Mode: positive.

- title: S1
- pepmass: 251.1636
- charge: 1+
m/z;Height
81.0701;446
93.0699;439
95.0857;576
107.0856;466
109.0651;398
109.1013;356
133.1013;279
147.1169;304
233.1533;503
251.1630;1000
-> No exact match. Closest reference: 1-methyl-4-(6-methylhept-5-en-2-yl)-2,3-dioxabicyclo[2.2.2]oct-5-ene, CC(C)=CCCC(C)C12C=CC(C)(CC1)OO2 ([M+H]+ 237.1849), shifted by +13.9793 (+O -H2). (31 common, 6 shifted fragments) Ion C15H23O3+, neutral C15H22O3. Reads as CH2 oxidized to a carbonyl. The link is tentative. RT = 229 s.
Peak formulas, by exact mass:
81.0701 = C6H9+
93.0699 = C7H9+
95.0857 = C7H11+
107.0856 = C8H11+
109.0651 = C7H9O+
109.1013 = C8H13+
147.1169 = C11H15+
233.1533 = C15H21O2+
251.1630 = precursor

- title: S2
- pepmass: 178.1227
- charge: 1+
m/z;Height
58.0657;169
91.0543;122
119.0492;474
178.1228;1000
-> Composition C11H16NO+; not identified further. (p = 1.00). RT = 233 s.
Peak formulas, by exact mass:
58.0657 = C3H8N+
91.0543 = C7H7+
119.0492 = C8H7O+
178.1228 = precursor
Possible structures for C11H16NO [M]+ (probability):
(2-formylphenyl)methyl-trimethylazanium, C[N+](C)(C)Cc1ccccc1C=O: 16%
trimethyl(phenacyl)azanium, C[N+](C)(C)CC(=O)c1ccccc1: 9%
(3-formylphenyl)methyl-trimethylazanium, C[N+](C)(C)Cc1cccc(C=O)c1: 6%
something else: 69%

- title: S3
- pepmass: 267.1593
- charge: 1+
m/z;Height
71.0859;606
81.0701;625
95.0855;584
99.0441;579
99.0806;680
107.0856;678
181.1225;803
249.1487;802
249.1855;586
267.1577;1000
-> Composition C15H23O4+; not identified further. (p = 1.00). RT = 245 s.
Peak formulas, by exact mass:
71.0859 = C5H11+
81.0701 = C6H9+
95.0855 = C7H11+
99.0441 = C5H7O2+
99.0806 = C6H11O+
107.0856 = C8H11+
181.1225 = C11H17O2+
249.1487 = C15H21O3+
267.1577 = precursor

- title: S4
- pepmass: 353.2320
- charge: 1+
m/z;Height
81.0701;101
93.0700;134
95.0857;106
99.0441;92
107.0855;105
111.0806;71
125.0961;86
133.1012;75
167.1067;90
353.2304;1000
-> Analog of Sterebin A (CC(=O)C=CC1C(C)(O)C(O)C(O)C2C(C)(C)CCCC21C); mass difference +42.0106, +C2H2O. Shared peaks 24, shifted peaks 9. Likely C20H32O5, observed as [M+H]+. The link is tentative. RT = 253 s.
Peak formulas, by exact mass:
81.0701 = C6H9+
93.0700 = C7H9+
95.0857 = C7H11+
99.0441 = C5H7O2+
107.0855 = C8H11+
111.0806 = C7H11O+
167.1067 = C10H15O2+
353.2304 = precursor

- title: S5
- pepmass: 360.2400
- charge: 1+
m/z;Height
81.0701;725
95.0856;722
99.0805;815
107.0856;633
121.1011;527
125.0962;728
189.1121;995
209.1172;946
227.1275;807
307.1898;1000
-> Ion C18H34NO6+, likely [M+NH4]+ of C18H30O6; structure open. (p = 0.97). RT = 269 s.
Peak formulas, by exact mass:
81.0701 = C6H9+
95.0856 = C7H11+
99.0805 = C6H11O+
107.0856 = C8H11+
189.1121 = C9H17O4+
227.1275 = C12H19O4+
307.1898 = C18H27O4+

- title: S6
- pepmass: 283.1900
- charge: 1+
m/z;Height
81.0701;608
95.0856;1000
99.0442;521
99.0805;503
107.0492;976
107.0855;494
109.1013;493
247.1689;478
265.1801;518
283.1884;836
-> No annotation. RT = 244 s

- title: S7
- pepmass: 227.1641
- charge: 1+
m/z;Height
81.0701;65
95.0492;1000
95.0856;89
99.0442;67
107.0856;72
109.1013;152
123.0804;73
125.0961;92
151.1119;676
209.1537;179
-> Ion C13H23O3+, likely [M+H]+ of C13H22O3; structure open. (p = 0.92). RT = 248 s.
Peak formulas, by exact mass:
81.0701 = C6H9+
95.0492 = C6H7O+
95.0856 = C7H11+
99.0442 = C5H7O2+
107.0856 = C8H11+
109.1013 = C8H13+
151.1119 = C10H15O+
209.1537 = C13H21O2+

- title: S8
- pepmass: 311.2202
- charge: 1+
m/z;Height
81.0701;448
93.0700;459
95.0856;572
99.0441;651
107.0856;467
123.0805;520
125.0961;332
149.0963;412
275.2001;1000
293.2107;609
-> Composition C18H31O4+; not identified further. (p = 1.00). RT = 267 s.
Peak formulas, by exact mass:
81.0701 = C6H9+
93.0700 = C7H9+
95.0856 = C7H11+
99.0441 = C5H7O2+
107.0856 = C8H11+
149.0963 = C10H13O+
275.2001 = C18H27O2+
293.2107 = C18H29O3+

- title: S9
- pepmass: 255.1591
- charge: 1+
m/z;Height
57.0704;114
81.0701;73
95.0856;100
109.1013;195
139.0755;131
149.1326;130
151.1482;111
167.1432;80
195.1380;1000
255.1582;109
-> Composition C14H23O4+; not identified further. (p = 0.99). RT = 251 s.
Peak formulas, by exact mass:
57.0704 = C4H9+
81.0701 = C6H9+
95.0856 = C7H11+
109.1013 = C8H13+
139.0755 = C8H11O2+
149.1326 = C11H17+
151.1482 = C11H19+
167.1432 = C11H19O+
195.1380 = C12H19O2+
255.1582 = precursor

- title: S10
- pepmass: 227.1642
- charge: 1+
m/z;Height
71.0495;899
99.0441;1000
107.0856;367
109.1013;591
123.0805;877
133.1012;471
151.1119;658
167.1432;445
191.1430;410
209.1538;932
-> Composition C13H23O3+; not identified further. (p = 1.00). RT = 230 s.
Peak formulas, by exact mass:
71.0495 = C4H7O+
99.0441 = C5H7O2+
107.0856 = C8H11+
109.1013 = C8H13+
151.1119 = C10H15O+
167.1432 = C11H19O+
191.1430 = C13H19O+
209.1538 = C13H21O2+

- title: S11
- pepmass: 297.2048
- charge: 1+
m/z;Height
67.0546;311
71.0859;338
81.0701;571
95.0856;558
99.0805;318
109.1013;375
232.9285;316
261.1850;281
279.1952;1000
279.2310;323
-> Level 3: related to FA 18:3;O, with +O -CH2 (+1.9793 Da). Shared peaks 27, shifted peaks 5. Ion C17H29O4+, neutral C17H28O4. Treat the relationship as a lead only. RT = 265 s.
Peak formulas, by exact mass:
67.0546 = C5H7+
71.0859 = C5H11+
81.0701 = C6H9+
95.0856 = C7H11+
99.0805 = C6H11O+
109.1013 = C8H13+
279.1952 = C17H27O3+

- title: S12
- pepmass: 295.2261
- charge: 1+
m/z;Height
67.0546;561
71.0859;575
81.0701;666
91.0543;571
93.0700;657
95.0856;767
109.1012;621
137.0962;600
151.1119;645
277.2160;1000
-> Composition C18H31O3+; not identified further. (p = 1.00). RT = 283 s.
Peak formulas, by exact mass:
67.0546 = C5H7+
71.0859 = C5H11+
81.0701 = C6H9+
91.0543 = C7H7+
93.0700 = C7H9+
95.0856 = C7H11+
109.1012 = C8H13+
137.0962 = C9H13O+
151.1119 = C10H15O+
277.2160 = C18H29O2+

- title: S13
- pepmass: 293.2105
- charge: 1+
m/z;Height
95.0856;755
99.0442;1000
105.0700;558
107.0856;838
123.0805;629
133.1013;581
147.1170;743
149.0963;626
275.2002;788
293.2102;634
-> Composition C18H29O3+; not identified further. Class: Fatty Acyls. (p = 1.00). RT = 234 s.
Peak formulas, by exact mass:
95.0856 = C7H11+
99.0442 = C5H7O2+
105.0700 = C8H9+
107.0856 = C8H11+
147.1170 = C11H15+
149.0963 = C10H13O+
275.2002 = C18H27O2+
293.2102 = precursor

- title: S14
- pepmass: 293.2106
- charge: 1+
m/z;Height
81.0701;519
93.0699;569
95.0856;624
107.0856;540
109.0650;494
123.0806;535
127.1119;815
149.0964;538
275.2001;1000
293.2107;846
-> Composition C18H29O3+; not identified further. (p = 1.00). RT = 256 s.
Peak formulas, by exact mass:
81.0701 = C6H9+
93.0699 = C7H9+
95.0856 = C7H11+
107.0856 = C8H11+
109.0650 = C7H9O+
127.1119 = C8H15O+
149.0964 = C10H13O+
275.2001 = C18H27O2+
293.2107 = precursor

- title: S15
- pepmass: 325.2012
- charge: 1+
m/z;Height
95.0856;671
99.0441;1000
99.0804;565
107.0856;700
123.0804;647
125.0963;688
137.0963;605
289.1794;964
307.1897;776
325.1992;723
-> No confident match or formula. RT = 235 s

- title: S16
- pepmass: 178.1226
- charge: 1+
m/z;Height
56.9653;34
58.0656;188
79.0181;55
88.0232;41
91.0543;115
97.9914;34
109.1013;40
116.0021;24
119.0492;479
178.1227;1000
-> Composition C11H16NO+; not identified further. (p = 1.00). RT = 244 s.
Peak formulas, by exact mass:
58.0656 = C3H8N+
79.0181 = C5H3O+
91.0543 = C7H7+
109.1013 = C8H13+
119.0492 = C8H7O+
178.1227 = precursor
Possible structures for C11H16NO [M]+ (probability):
(2-formylphenyl)methyl-trimethylazanium, C[N+](C)(C)Cc1ccccc1C=O: 16%
trimethyl(phenacyl)azanium, C[N+](C)(C)CC(=O)c1ccccc1: 9%
(3-formylphenyl)methyl-trimethylazanium, C[N+](C)(C)Cc1cccc(C=O)c1: 6%
something else: 69%

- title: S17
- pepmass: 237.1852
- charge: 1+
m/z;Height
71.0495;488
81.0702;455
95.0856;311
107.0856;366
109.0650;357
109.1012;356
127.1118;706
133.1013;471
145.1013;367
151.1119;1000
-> Composition C15H25O2+; not identified further. (p = 1.00). RT = 255 s.
Peak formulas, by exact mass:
71.0495 = C4H7O+
81.0702 = C6H9+
95.0856 = C7H11+
107.0856 = C8H11+
109.0650 = C7H9O+
109.1012 = C8H13+
127.1118 = C8H15O+
151.1119 = C10H15O+

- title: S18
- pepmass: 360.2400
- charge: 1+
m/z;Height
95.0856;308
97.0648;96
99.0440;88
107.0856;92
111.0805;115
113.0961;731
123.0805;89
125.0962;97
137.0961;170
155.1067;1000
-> Ion C18H34NO6+, likely [M+NH4]+ of C18H30O6; structure open. (p = 0.97). RT = 238 s.
Peak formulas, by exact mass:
95.0856 = C7H11+
97.0648 = C6H9O+
99.0440 = C5H7O2+
107.0856 = C8H11+
111.0805 = C7H11O+
113.0961 = C7H13O+
137.0961 = C9H13O+
155.1067 = C9H15O2+

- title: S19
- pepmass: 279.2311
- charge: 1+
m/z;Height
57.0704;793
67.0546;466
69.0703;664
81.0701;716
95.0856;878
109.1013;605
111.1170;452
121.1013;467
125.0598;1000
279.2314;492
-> Composition C18H31O2+; not identified further. (p = 1.00). RT = 275 s.
Peak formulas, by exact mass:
57.0704 = C4H9+
67.0546 = C5H7+
69.0703 = C5H9+
81.0701 = C6H9+
95.0856 = C7H11+
109.1013 = C8H13+
111.1170 = C8H15+
125.0598 = C7H9O2+
279.2314 = precursor

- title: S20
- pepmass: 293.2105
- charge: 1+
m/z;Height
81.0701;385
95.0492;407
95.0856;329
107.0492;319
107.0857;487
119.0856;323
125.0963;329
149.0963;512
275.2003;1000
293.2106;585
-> Composition C18H29O3+; not identified further. (p = 1.00). RT = 272 s.
Peak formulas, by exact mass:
81.0701 = C6H9+
95.0492 = C6H7O+
95.0856 = C7H11+
107.0492 = C7H7O+
107.0857 = C8H11+
119.0856 = C9H11+
149.0963 = C10H13O+
275.2003 = C18H27O2+
293.2106 = precursor

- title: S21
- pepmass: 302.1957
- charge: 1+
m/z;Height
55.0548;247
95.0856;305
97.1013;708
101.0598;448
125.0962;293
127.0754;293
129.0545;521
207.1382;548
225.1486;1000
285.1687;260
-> Composition C15H28NO5+; not identified further. (p = 0.99). RT = 247 s.
Peak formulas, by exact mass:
55.0548 = C4H7+
95.0856 = C7H11+
97.1013 = C7H13+
101.0598 = C5H9O2+
127.0754 = C7H11O2+
129.0545 = C6H9O3+
207.1382 = C13H19O2+
225.1486 = C13H21O3+
285.1687 = C15H25O5+

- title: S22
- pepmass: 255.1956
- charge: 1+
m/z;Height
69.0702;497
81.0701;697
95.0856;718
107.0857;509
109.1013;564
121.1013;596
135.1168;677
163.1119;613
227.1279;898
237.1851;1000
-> Composition C15H27O3+; not identified further. (p = 0.99). RT = 278 s.
Peak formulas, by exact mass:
69.0702 = C5H9+
81.0701 = C6H9+
95.0856 = C7H11+
107.0857 = C8H11+
109.1013 = C8H13+
135.1168 = C10H15+
237.1851 = C15H25O2+

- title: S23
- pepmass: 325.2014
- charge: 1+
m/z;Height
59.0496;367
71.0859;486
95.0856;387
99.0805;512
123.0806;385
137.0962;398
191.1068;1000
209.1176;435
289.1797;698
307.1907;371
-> Composition C18H29O5+; not identified further. (p = 0.97). RT = 268 s.
Peak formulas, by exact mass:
59.0496 = C3H7O+
71.0859 = C5H11+
95.0856 = C7H11+
99.0805 = C6H11O+
137.0962 = C9H13O+
191.1068 = C12H15O2+
209.1176 = C12H17O3+
289.1797 = C18H25O3+
307.1907 = C18H27O4+

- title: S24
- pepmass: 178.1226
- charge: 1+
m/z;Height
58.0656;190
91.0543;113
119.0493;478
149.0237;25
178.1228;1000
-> Composition C11H16NO+; not identified further. Class: Benzene and substituted derivatives. (p = 1.00). RT = 277 s.
Peak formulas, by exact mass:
58.0656 = C3H8N+
91.0543 = C7H7+
119.0493 = C8H7O+
178.1228 = precursor
Possible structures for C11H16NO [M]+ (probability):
(3-formylphenyl)methyl-trimethylazanium, C[N+](C)(C)Cc1cccc(C=O)c1: 31%
(2-formylphenyl)methyl-trimethylazanium, C[N+](C)(C)Cc1ccccc1C=O: 27%
trimethyl(phenacyl)azanium, C[N+](C)(C)CC(=O)c1ccccc1: 16%
(4-formylphenyl)methyl-trimethylazanium, C[N+](C)(C)Cc1ccc(C=O)cc1: 4%
something else: 22%

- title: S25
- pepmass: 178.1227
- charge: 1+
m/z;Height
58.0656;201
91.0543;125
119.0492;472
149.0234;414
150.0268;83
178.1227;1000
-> Ion C11H16NO+, likely [M]+ of C11H16NO; structure open. (p = 0.90). RT = 266 s.
Peak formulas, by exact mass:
58.0656 = C3H8N+
91.0543 = C7H7+
119.0492 = C8H7O+
178.1227 = precursor
Possible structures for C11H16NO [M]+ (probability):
(2-formylphenyl)methyl-trimethylazanium, C[N+](C)(C)Cc1ccccc1C=O: 30%
(3-formylphenyl)methyl-trimethylazanium, C[N+](C)(C)Cc1cccc(C=O)c1: 25%
trimethyl(phenacyl)azanium, C[N+](C)(C)CC(=O)c1ccccc1: 9%
something else: 36%

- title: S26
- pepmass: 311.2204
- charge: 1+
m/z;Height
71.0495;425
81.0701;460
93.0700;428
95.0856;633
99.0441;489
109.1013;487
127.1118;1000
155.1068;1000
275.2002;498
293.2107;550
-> Composition C18H31O4+; not identified further. (p = 1.00). RT = 278 s.
Peak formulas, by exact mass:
71.0495 = C4H7O+
81.0701 = C6H9+
93.0700 = C7H9+
95.0856 = C7H11+
99.0441 = C5H7O2+
109.1013 = C8H13+
127.1118 = C8H15O+
155.1068 = C9H15O2+
275.2002 = C18H27O2+
293.2107 = C18H29O3+

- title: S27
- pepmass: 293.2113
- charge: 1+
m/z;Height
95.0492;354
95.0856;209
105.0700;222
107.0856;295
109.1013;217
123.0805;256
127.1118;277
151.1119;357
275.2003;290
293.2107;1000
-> Composition C18H29O3+; not identified further. (p = 1.00). RT = 245 s.
Peak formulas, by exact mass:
95.0492 = C6H7O+
95.0856 = C7H11+
105.0700 = C8H9+
107.0856 = C8H11+
109.1013 = C8H13+
127.1118 = C8H15O+
151.1119 = C10H15O+
275.2003 = C18H27O2+
293.2107 = precursor

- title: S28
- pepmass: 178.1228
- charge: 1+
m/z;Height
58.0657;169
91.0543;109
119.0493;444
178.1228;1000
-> Composition C11H16NO+; not identified further. Class: Benzene and substituted derivatives. (p = 1.00). RT = 255 s.
Peak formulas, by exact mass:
58.0657 = C3H8N+
91.0543 = C7H7+
119.0493 = C8H7O+
178.1228 = precursor
Possible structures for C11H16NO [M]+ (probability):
(3-formylphenyl)methyl-trimethylazanium, C[N+](C)(C)Cc1cccc(C=O)c1: 31%
(2-formylphenyl)methyl-trimethylazanium, C[N+](C)(C)Cc1ccccc1C=O: 27%
trimethyl(phenacyl)azanium, C[N+](C)(C)CC(=O)c1ccccc1: 16%
(4-formylphenyl)methyl-trimethylazanium, C[N+](C)(C)Cc1ccc(C=O)cc1: 4%
something else: 22%

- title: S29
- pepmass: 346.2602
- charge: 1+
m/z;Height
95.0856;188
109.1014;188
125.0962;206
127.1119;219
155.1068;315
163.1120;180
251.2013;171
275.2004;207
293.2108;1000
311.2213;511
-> Ion C18H36NO5+, likely [M+NH4]+ of C18H32O5; structure open. (p = 0.95). RT = 273 s.
Peak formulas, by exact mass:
95.0856 = C7H11+
109.1014 = C8H13+
127.1119 = C8H15O+
155.1068 = C9H15O2+
163.1120 = C11H15O+
251.2013 = C16H27O2+
275.2004 = C18H27O2+
293.2108 = C18H29O3+
311.2213 = C18H31O4+

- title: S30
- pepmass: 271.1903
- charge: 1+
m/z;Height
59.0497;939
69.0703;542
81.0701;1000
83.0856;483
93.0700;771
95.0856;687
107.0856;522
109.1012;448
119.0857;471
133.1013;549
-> Level 3: related to the [M+H]+ ion of Nephrosteranic acid, CCCCCCCCCCCC1OC(=O)C(C)C1C(=O)O, with -C2H4 (-28.0313 Da). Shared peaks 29, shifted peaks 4. So [M+H]+ of C15H26O4. The link is tentative. RT = 248 s.
Peak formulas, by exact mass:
69.0703 = C5H9+
81.0701 = C6H9+
83.0856 = C6H11+
93.0700 = C7H9+
95.0856 = C7H11+
107.0856 = C8H11+
109.1012 = C8H13+
119.0857 = C9H11+

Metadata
Species: Homo sapiens
MS platform: Q Exactive
Clinical group: healthy
Material: nasal cavity
Extract: ethanol-water (9:1)
Method: C18 positive ESI, Q Exactive
Data set: Amerindians UrbanizationGradient
